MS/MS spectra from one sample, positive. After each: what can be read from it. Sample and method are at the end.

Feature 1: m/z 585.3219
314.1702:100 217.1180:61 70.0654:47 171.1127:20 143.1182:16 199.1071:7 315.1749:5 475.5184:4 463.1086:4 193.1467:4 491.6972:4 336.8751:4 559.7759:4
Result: Likely formula C26H44N6O9 ([M+H]+, ion C26H45N6O9+). Class: Polypeptides. Estimated probability 0.97. RT 121 s.
Annotated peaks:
314.1702: C14H24N3O5+
217.1180: C9H17N2O4+
199.1071: C9H15N2O3+
171.1127: C8H15N2O2+
143.1182: C7H15N2O+
70.0654: C4H8N+

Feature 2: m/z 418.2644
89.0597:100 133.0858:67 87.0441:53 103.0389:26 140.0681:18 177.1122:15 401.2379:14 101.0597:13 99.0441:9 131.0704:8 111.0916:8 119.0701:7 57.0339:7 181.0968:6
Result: Likely formula C17H36O10 ([M+NH4]+, ion C17H40NO10+). Estimated probability 0.98. RT 137 s.
Annotated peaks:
401.2379: C17H37O10+ (NH3 lost)
177.1122: C8H17O4+
131.0704: C6H11O3+
119.0701: C5H11O3+
103.0389: C4H7O3+
101.0597: C5H9O2+
99.0441: C5H7O2+
89.0597: C4H9O2+
87.0441: C4H7O2+
57.0339: C3H5O+

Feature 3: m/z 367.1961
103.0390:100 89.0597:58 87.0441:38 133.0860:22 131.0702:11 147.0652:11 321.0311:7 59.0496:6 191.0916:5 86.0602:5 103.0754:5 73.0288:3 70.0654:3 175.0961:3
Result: Likely formula C16H30O9 ([M+H]+, ion C16H31O9+). Estimated probability 0.93. RT 142 s.
Annotated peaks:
191.0916: C8H15O5+
147.0652: C6H11O4+
131.0702: C6H11O3+
103.0754: C5H11O2+
103.0390: C4H7O3+
89.0597: C4H9O2+
87.0441: C4H7O2+
59.0496: C3H7O+
Chance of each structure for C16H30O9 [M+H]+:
O=C1COCCOCCOCCOCCOCCOCCOCCO1 (in silico), p=17%
something else, p=83%

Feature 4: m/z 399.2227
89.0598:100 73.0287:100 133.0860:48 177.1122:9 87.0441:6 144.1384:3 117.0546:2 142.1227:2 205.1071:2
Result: Likely formula C17H34O10 ([M+H]+, ion C17H35O10+). Estimated probability 0.93. RT 166 s.
Annotated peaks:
177.1122: C8H17O4+
89.0598: C4H9O2+
87.0441: C4H7O2+
73.0287: C3H5O2+
Chance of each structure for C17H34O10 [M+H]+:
O=COCCOCCOCCOCCOCCOCCOCCOCCO (in silico), p=17%
O=C(O)CCOCCOCCOCCOCCOCCOCCOCCO, p=15%
something else, p=68%

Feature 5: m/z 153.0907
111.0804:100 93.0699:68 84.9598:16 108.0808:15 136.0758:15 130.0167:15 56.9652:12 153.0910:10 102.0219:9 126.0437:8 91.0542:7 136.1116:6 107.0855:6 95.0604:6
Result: Composition C9H13O2+; not identified further. Estimated probability 0.99. RT 129 s.
Annotated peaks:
153.0910: C9H13O2+ precursor
111.0804: C7H11O+ (C2H2O lost)
107.0855: C8H11+ (CH2O2 lost)
93.0699: C7H9+ (C2H4O2 lost)
91.0542: C7H7+ (C2H6O2 lost)

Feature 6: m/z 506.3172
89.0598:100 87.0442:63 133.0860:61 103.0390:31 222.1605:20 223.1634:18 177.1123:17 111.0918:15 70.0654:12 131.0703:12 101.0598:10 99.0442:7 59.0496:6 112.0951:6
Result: Likely formula C21H44O12 ([M+NH4]+, ion C21H48NO12+). Estimated probability 0.96. RT 160 s.
Annotated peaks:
222.1605: C14H22O2+•
177.1123: C8H17O4+
131.0703: C6H11O3+
103.0390: C4H7O3+
101.0598: C5H9O2+
99.0442: C5H7O2+
89.0598: C4H9O2+
87.0442: C4H7O2+
59.0496: C3H7O+

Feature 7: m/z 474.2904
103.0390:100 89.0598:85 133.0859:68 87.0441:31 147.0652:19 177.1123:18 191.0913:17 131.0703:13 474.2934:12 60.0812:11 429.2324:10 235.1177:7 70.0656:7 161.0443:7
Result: Likely formula C20H40O11 ([M+NH4]+, ion C20H44NO11+). Estimated probability 0.96. RT 154 s.
Annotated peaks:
474.2934: C20H44NO11+ precursor
429.2324: C18H37O11+ (C2H7N lost)
235.1177: C10H19O6+
191.0913: C8H15O5+
177.1123: C8H17O4+
161.0443: C6H9O5+
147.0652: C6H11O4+
131.0703: C6H11O3+
103.0390: C4H7O3+
89.0598: C4H9O2+
87.0441: C4H7O2+
Chance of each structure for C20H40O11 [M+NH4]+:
CCOC(=O)COCCOCCOCCOCCOCCOCCOCCOCCO (in silico), p=19%
something else, p=81%

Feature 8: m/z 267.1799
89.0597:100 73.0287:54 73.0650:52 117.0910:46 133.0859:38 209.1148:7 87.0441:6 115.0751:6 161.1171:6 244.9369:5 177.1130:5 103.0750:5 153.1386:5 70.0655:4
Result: Composition C12H27O6+; not identified further. Class: Organooxygen compounds. Estimated probability 1.00. RT 152 s.
Annotated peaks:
177.1130: C8H17O4+ (C4H10O2 lost)
161.1171: C8H17O3+
117.0910: C6H13O2+
115.0751: C6H11O2+
103.0750: C5H11O2+
89.0597: C4H9O2+
87.0441: C4H7O2+
73.0650: C4H9O+
73.0287: C3H5O2+

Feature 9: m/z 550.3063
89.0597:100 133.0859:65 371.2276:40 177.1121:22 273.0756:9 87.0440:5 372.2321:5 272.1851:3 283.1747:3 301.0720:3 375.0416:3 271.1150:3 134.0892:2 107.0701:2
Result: Likely formula C22H44O14 ([M+NH4]+, ion C22H48NO14+). Class: Organooxygen compounds. Estimated probability 0.99. RT 137 s.
Annotated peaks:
371.2276: C16H35O9+
273.0756: C15H13O5+
177.1121: C8H17O4+
89.0597: C4H9O2+
87.0440: C4H7O2+
Chance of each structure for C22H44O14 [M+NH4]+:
OCCOCCOCCOCCOCCOCCOCCOCCOC1OC(CO)C(O)C(O)C1O (in silico), p=20%
something else, p=80%

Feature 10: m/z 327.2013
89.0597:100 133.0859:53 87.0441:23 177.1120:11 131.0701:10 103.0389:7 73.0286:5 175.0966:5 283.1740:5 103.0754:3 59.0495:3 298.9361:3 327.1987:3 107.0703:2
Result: Best structure, with high confidence: heptaethylene glycol, OCCOCCOCCOCCOCCOCCOCCO (C14H30O8, [M+H]+). Estimated probability 0.96. RT 150 s.
Annotated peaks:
327.1987: C14H31O8+ precursor
177.1120: C8H17O4+ (*CCOCCOCCOCCO)
175.0966: C8H15O4+
131.0701: C6H11O3+
103.0389: C4H7O3+
89.0597: C4H9O2+ (*CCOCCO)
87.0441: C4H7O2+
73.0286: C3H5O2+
Chance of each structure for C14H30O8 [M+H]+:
heptaethylene glycol, OCCOCCOCCOCCOCCOCCOCCO, p=96%
something else, p=4%

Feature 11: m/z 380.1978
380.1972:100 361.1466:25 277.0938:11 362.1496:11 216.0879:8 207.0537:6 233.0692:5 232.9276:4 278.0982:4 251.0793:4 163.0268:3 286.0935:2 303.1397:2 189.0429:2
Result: No confident match or formula. RT 121 s.

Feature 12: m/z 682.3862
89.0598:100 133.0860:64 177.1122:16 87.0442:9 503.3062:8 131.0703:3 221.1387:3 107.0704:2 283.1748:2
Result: Likely formula C28H56O17 ([M+NH4]+, ion C28H60NO17+). Class: Organooxygen compounds. Estimated probability 0.94. RT 162 s.
Annotated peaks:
503.3062: C22H47O12+
177.1122: C8H17O4+
89.0598: C4H9O2+
87.0442: C4H7O2+
Chance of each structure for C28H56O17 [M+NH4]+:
OCCOCCOCCOCCOCCOCCOCCOCCOCCOCCOCCOC1OC(CO)C(O)C(O)C1O (in silico), p=16%
something else, p=84%

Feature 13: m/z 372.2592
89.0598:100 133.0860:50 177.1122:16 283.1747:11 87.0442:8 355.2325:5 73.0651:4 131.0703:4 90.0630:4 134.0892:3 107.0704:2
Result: Likely formula C16H34O8 ([M+NH4]+, ion C16H38NO8+). Estimated probability 0.98. RT 170 s.
Annotated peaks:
355.2325: C16H35O8+ (NH3 lost)
283.1747: C12H27O7+ (C4H11NO lost)
177.1122: C8H17O4+
131.0703: C6H11O3+
89.0598: C4H9O2+
87.0442: C4H7O2+
73.0651: C4H9O+
Chance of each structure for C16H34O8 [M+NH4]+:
CCOCCOCCOCCOCCOCCOCCOCCO, p=30%
something else, p=70%

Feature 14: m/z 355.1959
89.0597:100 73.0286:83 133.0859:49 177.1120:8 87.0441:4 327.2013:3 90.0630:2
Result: Likely formula C15H30O9 ([M+H]+, ion C15H31O9+). Class: Carboxylic acids and derivatives. Estimated probability 0.98. RT 155 s.
Annotated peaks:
177.1120: C8H17O4+
89.0597: C4H9O2+
73.0286: C3H5O2+
Chance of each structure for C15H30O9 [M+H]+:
O=COCCOCCOCCOCCOCCOCCOCCO (in silico), p=22%
something else, p=78%

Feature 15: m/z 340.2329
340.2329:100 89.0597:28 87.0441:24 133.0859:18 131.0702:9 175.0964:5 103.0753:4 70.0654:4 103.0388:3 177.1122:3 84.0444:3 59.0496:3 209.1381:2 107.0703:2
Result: Composition C15H34NO7+; not identified further. Another ion of the same compound would help confirm this. Estimated probability 0.91. RT 149 s.
Annotated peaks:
340.2329: C15H34NO7+ precursor
209.1381: C9H21O5+
177.1122: C8H17O4+
175.0964: C8H15O4+
131.0702: C6H11O3+
107.0703: C4H11O3+
103.0753: C5H11O2+
103.0388: C4H7O3+
89.0597: C4H9O2+
87.0441: C4H7O2+
84.0444: C4H6NO+
70.0654: C4H8N+
59.0496: C3H7O+

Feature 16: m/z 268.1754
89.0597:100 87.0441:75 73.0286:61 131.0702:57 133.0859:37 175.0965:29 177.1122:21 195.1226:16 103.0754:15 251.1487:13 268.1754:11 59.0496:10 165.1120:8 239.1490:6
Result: Likely formula C11H22O6 ([M+NH4]+, ion C11H26NO6+). Estimated probability 0.92. RT 127 s.
Annotated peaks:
268.1754: C11H26NO6+ precursor
251.1487: C11H23O6+ (NH3 lost)
239.1490: C10H23O6+ (CH3N lost)
195.1226: C8H19O5+ (C3H7NO lost)
177.1122: C8H17O4+ (C3H9NO2 lost)
175.0965: C8H15O4+ (C3H11NO2 lost)
165.1120: C7H17O4+
131.0702: C6H11O3+
103.0754: C5H11O2+
89.0597: C4H9O2+
87.0441: C4H7O2+
73.0286: C3H5O2+
59.0496: C3H7O+
Chance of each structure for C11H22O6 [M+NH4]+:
COCCOCCOCCOCCOCC=O, p=21%
methyl 3-[2-[2-(2-methoxyethoxy)ethoxy]ethoxy]propanoate, COCCOCCOCCOCCC(=O)OC, p=14%
something else, p=65%

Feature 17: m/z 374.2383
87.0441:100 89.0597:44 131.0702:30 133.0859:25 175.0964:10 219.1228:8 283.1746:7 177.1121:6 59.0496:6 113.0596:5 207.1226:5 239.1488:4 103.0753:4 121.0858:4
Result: Likely formula C15H32O9 ([M+NH4]+, ion C15H36NO9+). Class: Organooxygen compounds. Estimated probability 0.93. RT 139 s.
Annotated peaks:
283.1746: C12H27O7+ (C3H9NO2 lost)
239.1488: C10H23O6+
177.1121: C8H17O4+
175.0964: C8H15O4+
131.0702: C6H11O3+
113.0596: C6H9O2+
89.0597: C4H9O2+
87.0441: C4H7O2+
59.0496: C3H7O+
Chance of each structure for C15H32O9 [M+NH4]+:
OCCOCCOCCOCCOCCOCCOCC(O)CO, p=16%
something else, p=84%

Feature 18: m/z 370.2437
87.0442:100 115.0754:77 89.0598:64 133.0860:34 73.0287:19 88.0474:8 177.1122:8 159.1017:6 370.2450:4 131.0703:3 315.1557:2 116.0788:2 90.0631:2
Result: Likely formula C16H32O8 ([M+NH4]+, ion C16H36NO8+). Estimated probability 0.99. RT 168 s.
Annotated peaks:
370.2450: C16H36NO8+ precursor
177.1122: C8H17O4+
159.1017: C8H15O3+
115.0754: C6H11O2+
89.0598: C4H9O2+
87.0442: C4H7O2+
73.0287: C3H5O2+

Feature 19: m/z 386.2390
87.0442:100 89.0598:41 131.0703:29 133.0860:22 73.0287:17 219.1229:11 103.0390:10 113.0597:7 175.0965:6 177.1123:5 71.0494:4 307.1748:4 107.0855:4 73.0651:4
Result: Likely formula C16H32O9 ([M+NH4]+, ion C16H36NO9+). Estimated probability 0.94. RT 161 s.
Annotated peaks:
177.1123: C8H17O4+
175.0965: C8H15O4+
131.0703: C6H11O3+
113.0597: C6H9O2+
103.0390: C4H7O3+
89.0598: C4H9O2+
87.0442: C4H7O2+
73.0287: C3H5O2+
71.0494: C4H7O+

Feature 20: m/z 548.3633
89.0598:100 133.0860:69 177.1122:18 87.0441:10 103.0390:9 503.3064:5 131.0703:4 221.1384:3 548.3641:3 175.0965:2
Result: Likely formula C24H50O12 ([M+NH4]+, ion C24H54NO12+). Estimated probability 0.94. RT 171 s.
Annotated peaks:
548.3641: C24H54NO12+ precursor
503.3064: C22H47O12+ (C2H7N lost)
177.1122: C8H17O4+
131.0703: C6H11O3+
103.0390: C4H7O3+
89.0598: C4H9O2+
87.0441: C4H7O2+
Chance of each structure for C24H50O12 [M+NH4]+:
CCOCCOCCOCCOCCOCCOCCOCCOCCOCCOCCOCCO (in silico), p=13%
something else, p=87%

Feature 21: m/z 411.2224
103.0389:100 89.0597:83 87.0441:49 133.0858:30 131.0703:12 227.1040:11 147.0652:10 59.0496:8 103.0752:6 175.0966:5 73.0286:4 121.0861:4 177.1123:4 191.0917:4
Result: Likely formula C18H34O10 ([M+H]+, ion C18H35O10+). Estimated probability 0.91. RT 154 s.
Annotated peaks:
175.0966: C8H15O4+
147.0652: C6H11O4+
131.0703: C6H11O3+
121.0861: C5H13O3+
103.0752: C5H11O2+
103.0389: C4H7O3+
89.0597: C4H9O2+
87.0441: C4H7O2+
73.0286: C3H5O2+
59.0496: C3H7O+
Chance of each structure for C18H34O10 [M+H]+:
O=C1COCCOCCOCCOCCOCCOCCOCCOCCO1 (in silico), p=15%
something else, p=85%

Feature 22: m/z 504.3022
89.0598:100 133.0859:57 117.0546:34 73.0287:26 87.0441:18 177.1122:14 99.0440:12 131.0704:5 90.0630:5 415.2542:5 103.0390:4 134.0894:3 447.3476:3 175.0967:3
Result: Likely formula C21H42O12 ([M+NH4]+, ion C21H46NO12+). Class: Carboxylic acids and derivatives. Estimated probability 0.95. RT 175 s.
Annotated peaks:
415.2542: C18H39O10+ (C3H7NO2 lost)
177.1122: C8H17O4+
131.0704: C6H11O3+
117.0546: C5H9O3+
99.0440: C5H7O2+
89.0598: C4H9O2+
87.0441: C4H7O2+
73.0287: C3H5O2+
Chance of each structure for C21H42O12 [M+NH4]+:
O=C(O)CCOCCOCCOCCOCCOCCOCCOCCOCCOCCO, p=14%
COC(=O)COCCOCCOCCOCCOCCOCCOCCOCCOCCO, p=7%
something else, p=79%

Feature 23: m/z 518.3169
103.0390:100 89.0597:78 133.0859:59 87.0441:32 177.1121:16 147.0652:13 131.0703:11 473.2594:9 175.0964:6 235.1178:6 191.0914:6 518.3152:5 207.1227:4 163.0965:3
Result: Likely formula C22H44O12 ([M+NH4]+, ion C22H48NO12+). Class: Carboxylic acids and derivatives. Estimated probability 0.94. RT 166 s.
Annotated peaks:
518.3152: C22H48NO12+ precursor
473.2594: C20H41O12+ (C2H7N lost)
235.1178: C10H19O6+
191.0914: C8H15O5+
177.1121: C8H17O4+
175.0964: C8H15O4+
147.0652: C6H11O4+
131.0703: C6H11O3+
103.0390: C4H7O3+
89.0597: C4H9O2+
87.0441: C4H7O2+
Chance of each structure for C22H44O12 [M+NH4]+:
CCOC(=O)COCCOCCOCCOCCOCCOCCOCCOCCOCCO (in silico), p=20%
COC(=O)CCOCCOCCOCCOCCOCCOCCOCCOCCOCCO, p=3%
something else, p=77%

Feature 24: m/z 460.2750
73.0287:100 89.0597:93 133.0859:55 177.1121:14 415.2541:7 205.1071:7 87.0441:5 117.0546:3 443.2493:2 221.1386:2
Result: Likely formula C19H38O11 ([M+NH4]+, ion C19H42NO11+). Class: Carboxylic acids and derivatives. Estimated probability 0.96. RT 175 s.
Annotated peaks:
415.2541: C18H39O10+ (CH3NO lost)
205.1071: C9H17O5+
177.1121: C8H17O4+
89.0597: C4H9O2+
87.0441: C4H7O2+
73.0287: C3H5O2+
Chance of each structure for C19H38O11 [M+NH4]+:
O=COCCOCCOCCOCCOCCOCCOCCOCCOCCO (in silico), p=21%
something else, p=79%

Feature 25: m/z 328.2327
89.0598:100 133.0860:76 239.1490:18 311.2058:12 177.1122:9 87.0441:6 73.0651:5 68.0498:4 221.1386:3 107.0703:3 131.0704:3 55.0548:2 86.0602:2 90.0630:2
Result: Likely formula C14H30O7 ([M+NH4]+, ion C14H34NO7+). Class: Organooxygen compounds. Estimated probability 0.93. RT 160 s.
Annotated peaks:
311.2058: C14H31O7+ (NH3 lost)
239.1490: C10H23O6+ (C4H11NO lost)
177.1122: C8H17O4+
89.0598: C4H9O2+
87.0441: C4H7O2+
73.0651: C4H9O+
Chance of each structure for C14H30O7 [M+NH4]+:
CCOCCOCCOCCOCCOCCOCCO, p=48%
CCC(O)COCCOCCOCCOCCOCCO, p=3%
something else, p=49%

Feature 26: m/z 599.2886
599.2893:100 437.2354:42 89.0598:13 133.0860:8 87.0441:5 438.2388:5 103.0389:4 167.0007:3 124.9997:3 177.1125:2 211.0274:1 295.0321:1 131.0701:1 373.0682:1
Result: Likely formula C24H48O15 ([M+Na]+, ion C24H48NaO15+). Class: Organooxygen compounds. Another ion of the same compound would help confirm this. Estimated probability 0.92. RT 149 s.
Annotated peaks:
599.2893: C24H48NaO15+ precursor
437.2354: C18H38NaO10+
177.1125: C8H17O4+
103.0389: C4H7O3+
89.0598: C4H9O2+
87.0441: C4H7O2+

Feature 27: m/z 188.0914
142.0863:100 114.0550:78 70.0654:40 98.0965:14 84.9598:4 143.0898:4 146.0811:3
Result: Likely formula C8H13NO4 ([M+H]+, ion C8H14NO4+). Class: Carboxylic acids and derivatives. Estimated probability 0.98. RT 143 s.
Annotated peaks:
142.0863: C7H12NO2+ (CH2O2 lost)
114.0550: C5H8NO2+ (C3H6O2 lost)
98.0965: C6H12N+ (C2H2O4 lost)
70.0654: C4H8N+

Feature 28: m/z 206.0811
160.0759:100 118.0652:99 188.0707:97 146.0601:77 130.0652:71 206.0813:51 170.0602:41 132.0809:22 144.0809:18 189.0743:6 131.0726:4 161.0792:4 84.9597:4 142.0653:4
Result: Putatively Indolelactic acid (C11H11NO3, [M+H]+): c1(CC(O)C(=O)O)c[nH]c2ccccc12. Class: Organoheterocyclic compounds > Indoles and derivatives. RT 164 s.
Annotated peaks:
206.0813: C11H12NO3+ precursor
188.0707: C11H10NO2+ (H2O lost)
170.0602: C11H8NO+ (2 H2O lost)
160.0759: C10H10NO+ (CH2O2 lost)
146.0601: C9H8NO+ (C2H4O2 lost)
144.0809: C10H10N+ (CH2O3 lost)
142.0653: C10H8N+ (CH2O2 + H2O lost)
132.0809: C9H10N+ (*Cc1c[nH]c2ccccc12)
130.0652: C9H8N+ indolylmethyl (quinolinium)
118.0652: C8H8N+ (*c1c[nH]c2ccccc12)

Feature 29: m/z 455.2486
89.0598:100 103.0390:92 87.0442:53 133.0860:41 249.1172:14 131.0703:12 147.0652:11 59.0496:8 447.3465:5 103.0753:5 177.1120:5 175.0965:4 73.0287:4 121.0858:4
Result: Composition C20H39O11+; not identified further. Estimated probability 0.99. RT 163 s.
Annotated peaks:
177.1120: C8H17O4+
175.0965: C8H15O4+
147.0652: C6H11O4+
131.0703: C6H11O3+
103.0753: C5H11O2+
103.0390: C4H7O3+
89.0598: C4H9O2+
87.0442: C4H7O2+
59.0496: C3H7O+
Chance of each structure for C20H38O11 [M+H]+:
O=C1COCCOCCOCCOCCOCCOCCOCCOCCOCCO1 (in silico), p=13%
COC(=O)CCOCCOCCOCCOCCOCCOCCOCCC(=O)OC, p=9%
something else, p=78%

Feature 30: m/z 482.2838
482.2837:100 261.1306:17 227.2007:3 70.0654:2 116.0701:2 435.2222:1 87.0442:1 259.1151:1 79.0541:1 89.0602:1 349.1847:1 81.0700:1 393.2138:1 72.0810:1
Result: No confident match or formula. RT 153 s.

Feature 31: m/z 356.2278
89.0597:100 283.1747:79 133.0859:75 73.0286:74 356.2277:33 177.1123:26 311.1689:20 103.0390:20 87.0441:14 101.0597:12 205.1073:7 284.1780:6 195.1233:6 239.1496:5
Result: Composition C15H34NO8+; not identified further. Another ion of the same compound would help confirm this. Estimated probability 0.91. RT 139 s.
Annotated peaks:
356.2277: C15H34NO8+ precursor
283.1747: C12H27O7+ (C3H7NO lost)
239.1496: C10H23O6+
195.1233: C8H19O5+
177.1123: C8H17O4+
103.0390: C4H7O3+
101.0597: C5H9O2+
89.0597: C4H9O2+
87.0441: C4H7O2+
73.0286: C3H5O2+

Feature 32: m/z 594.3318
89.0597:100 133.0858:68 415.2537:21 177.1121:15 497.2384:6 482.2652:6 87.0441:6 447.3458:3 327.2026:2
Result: Likely formula C24H48O15 ([M+NH4]+, ion C24H52NO15+). Class: Organooxygen compounds. Estimated probability 0.98. RT 150 s.
Annotated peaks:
415.2537: C18H39O10+
177.1121: C8H17O4+
89.0597: C4H9O2+
87.0441: C4H7O2+
Chance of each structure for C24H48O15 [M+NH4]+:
OCCOCCOCCOCCOCCOCCOCCOCCOCCOC1OC(CO)C(O)C(O)C1O (in silico), p=21%
something else, p=79%

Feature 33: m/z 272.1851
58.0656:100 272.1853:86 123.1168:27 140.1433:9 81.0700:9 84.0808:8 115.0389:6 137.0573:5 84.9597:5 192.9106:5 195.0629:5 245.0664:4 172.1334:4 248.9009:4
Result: Likely formula C14H25NO4 ([M+H]+, ion C14H26NO4+). Class: Fatty Acyls. Estimated probability 0.94. RT 138 s.
Annotated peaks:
272.1853: C14H26NO4+ precursor
140.1433: C9H18N+
123.1168: C9H15+
115.0389: C5H7O3+
84.0808: C5H10N+
81.0700: C6H9+
58.0656: C3H8N+
Chance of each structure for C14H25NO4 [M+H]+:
COC(=O)CCC(=O)OC1CC(C)(C)NC(C)(C)C1, p=25%
CC1(C)CC(OC(=O)CCCC(=O)O)CC(C)(C)N1, p=23%
CC(CC(=O)OC1CC(C)(C)NC(C)(C)C1)C(=O)O, p=4%
something else, p=48%

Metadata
Sample origin: Homo sapiens
Acquired on: Q Exactive
Study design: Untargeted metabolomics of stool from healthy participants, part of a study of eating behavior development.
Extract: ethanol-water (9:1)
Method: C18 RP-UHPLC, Q Exactive, positive mode
Material: stool
Clinical group: healthy
Study: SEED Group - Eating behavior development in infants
Tags: Metabolomics
